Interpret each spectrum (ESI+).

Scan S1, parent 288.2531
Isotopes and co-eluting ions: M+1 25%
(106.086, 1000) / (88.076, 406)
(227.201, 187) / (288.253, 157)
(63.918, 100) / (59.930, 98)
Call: [M+H]+ of C16H33NO3: Lauryl diethanolamide, CCCCCCCCCCCC(=O)N(CCO)CCO, or an isomer much like it. Class: Fatty Acyls. Eluted at 1215 s. CE 30.
Structure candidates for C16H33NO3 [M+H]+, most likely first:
Lauryl diethanolamide, CCCCCCCCCCCC(=O)N(CCO)CCO 0.16
not listed 0.84

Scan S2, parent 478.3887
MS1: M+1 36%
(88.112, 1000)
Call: Composition C29H52NO4+; not identified further. Eluted at 1211 s. CE 30.

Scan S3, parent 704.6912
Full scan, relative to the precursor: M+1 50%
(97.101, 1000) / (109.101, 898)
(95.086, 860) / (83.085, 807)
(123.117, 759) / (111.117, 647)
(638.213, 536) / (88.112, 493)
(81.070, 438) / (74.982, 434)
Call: Fragment formulas: 109.101 C8H13+, 97.101 C7H13+, 95.086 C7H11+, 83.085 C6H11+. Composition C46H90NO3+; not identified further. Eluted at 1208 s. CE 30.

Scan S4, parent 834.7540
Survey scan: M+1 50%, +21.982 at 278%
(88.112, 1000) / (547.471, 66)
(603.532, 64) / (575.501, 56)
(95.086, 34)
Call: Fragment formulas: 603.532 C39H71O4+, 575.501 C37H67O4+, 547.471 C35H63O4+. Composition C52H100NO6+; not identified further. Eluted at 1211 s. CE 30.

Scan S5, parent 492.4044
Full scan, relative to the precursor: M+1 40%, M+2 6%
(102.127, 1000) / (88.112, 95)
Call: Ion formula probably C30H54NO4+. Eluted at 1210 s. CE 30.

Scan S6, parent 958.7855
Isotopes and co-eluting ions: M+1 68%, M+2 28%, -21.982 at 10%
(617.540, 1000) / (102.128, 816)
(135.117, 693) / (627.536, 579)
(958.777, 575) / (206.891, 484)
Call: Unassigned. Eluted at 1211 s. CE 30.

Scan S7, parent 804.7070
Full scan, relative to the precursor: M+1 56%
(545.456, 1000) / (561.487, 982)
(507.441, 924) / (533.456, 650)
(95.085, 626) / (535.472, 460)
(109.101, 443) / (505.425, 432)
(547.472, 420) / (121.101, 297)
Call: Level 3: TG 47:3 | C50H90O6 | [M+NH4]+. Eluted at 1212 s. CE 30.

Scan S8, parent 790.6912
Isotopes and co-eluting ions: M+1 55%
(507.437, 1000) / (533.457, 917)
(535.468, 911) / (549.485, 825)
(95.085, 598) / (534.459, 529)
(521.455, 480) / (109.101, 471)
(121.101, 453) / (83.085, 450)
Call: Lipid: TG 46:3 (C49H88O6, [M+NH4]+). Eluted at 1215 s. CE 30.

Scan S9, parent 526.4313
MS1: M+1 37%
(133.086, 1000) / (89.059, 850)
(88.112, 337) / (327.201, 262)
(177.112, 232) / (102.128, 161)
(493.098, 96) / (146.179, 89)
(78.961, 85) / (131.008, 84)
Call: Composition C27H60NO8+; not identified further. Eluted at 1215 s. CE 30.

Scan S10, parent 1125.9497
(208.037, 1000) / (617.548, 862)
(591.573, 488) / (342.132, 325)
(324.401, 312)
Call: Not annotated. Eluted at 1209 s. CE 30.

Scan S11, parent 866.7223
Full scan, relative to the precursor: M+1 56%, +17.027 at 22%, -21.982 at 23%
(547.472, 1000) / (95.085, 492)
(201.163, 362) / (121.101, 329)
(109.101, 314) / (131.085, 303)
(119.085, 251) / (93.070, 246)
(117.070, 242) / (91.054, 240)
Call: Fragments: 547.472 C35H63O4+, 201.163 C15H21+, 131.085 C10H11+, 121.101 C9H13+, 109.101 C8H13+, 95.085 C7H11+. Level 3: TG 52:7 | C55H92O6 | [M+NH4]+. Eluted at 1209 s. CE 30.

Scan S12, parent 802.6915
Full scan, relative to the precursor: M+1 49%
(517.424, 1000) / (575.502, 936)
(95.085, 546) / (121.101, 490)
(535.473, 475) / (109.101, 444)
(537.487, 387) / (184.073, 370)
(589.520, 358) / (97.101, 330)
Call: Level 4: C50H92NO6+. Eluted at 1213 s. CE 30.

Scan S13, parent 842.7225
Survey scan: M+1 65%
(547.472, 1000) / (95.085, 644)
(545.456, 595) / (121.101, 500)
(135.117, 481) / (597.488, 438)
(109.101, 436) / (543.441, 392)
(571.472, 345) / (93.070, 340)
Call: Lipid: TG 50:5 (C53H92O6, [M+NH4]+). Eluted at 1212 s. CE 30.

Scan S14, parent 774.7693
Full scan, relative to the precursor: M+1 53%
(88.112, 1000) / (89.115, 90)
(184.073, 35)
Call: No annotation. Eluted at 1213 s. CE 30.

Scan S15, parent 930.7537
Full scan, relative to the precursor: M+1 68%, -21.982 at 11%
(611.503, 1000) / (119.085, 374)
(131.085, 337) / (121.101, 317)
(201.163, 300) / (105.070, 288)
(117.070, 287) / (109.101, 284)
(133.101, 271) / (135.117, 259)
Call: Main product ions: 611.503 C40H67O4+, 201.163 C15H21+, 131.085 C10H11+, 121.101 C9H13+, 119.085 C9H11+, 105.070 C8H9+. [M+NH4]+ of TG 57:10, C60H96O6 (rule-based lipid annotation). Eluted at 1208 s. CE 30.

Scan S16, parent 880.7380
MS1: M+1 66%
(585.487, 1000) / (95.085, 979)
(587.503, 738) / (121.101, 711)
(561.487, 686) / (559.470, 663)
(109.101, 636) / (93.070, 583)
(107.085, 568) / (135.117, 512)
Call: Fragments: 587.503 C38H67O4+, 585.487 C38H65O4+, 95.085 C7H11+. [M+NH4]+ of TG 53:7, C56H94O6 (rule-based lipid annotation). Eluted at 1209 s. CE 30.

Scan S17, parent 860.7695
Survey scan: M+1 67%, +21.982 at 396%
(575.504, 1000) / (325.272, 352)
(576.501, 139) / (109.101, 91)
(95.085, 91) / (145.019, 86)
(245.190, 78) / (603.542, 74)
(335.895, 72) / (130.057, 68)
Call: Peaks explained: 245.190 C17H25O+, 109.101 C8H13+, 95.085 C7H11+. triacylglycerol; TG 51:3; C54H98O6; [M+NH4]+. Eluted at 1215 s. CE 30.

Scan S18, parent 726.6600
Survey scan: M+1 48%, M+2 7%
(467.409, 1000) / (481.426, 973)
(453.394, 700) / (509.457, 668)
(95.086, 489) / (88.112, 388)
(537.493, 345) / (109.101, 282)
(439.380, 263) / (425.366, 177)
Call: Fragment formulas: 509.457 C32H61O4+, 467.409 C29H55O4+, 453.394 C28H53O4+, 109.101 C8H13+, 95.086 C7H11+. Composition C44H88NO6+; not identified further. Eluted at 1209 s. CE 30.

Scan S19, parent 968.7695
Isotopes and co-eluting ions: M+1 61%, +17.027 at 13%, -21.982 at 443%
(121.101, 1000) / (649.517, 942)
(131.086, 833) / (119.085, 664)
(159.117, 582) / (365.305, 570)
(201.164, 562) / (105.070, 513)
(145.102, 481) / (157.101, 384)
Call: Ion C63H102NO6+, likely [M+NH4]+ of C63H98O6; structure open. Eluted at 1211 s. CE 30.

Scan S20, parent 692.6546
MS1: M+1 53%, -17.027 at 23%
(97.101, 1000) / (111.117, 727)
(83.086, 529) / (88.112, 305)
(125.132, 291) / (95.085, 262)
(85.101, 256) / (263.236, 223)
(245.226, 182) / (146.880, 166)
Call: Main product ions: 125.132 C9H17+, 111.117 C8H15+, 97.101 C7H13+, 95.085 C7H11+, 85.101 C6H13+, 83.086 C6H11+. Ion formula probably C44H86NO4+. Eluted at 1208 s. CE 30.

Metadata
Organism or sample type: Caenorhabditis elegans
Instrument: Thermo Orbitrap ID-X Tribrid
Run details: time: day 1 adult; genotype: wild type; medium: NGM plates with OP50, 51 mM NaCl; method: positive mode lipidomics, C18; material: whole worms (day 1 adults); chromatography: Reversed phase; Thermo Accucore Vanquish C18+ UHPLC (100 x 2.1mm, 1.5um)
Data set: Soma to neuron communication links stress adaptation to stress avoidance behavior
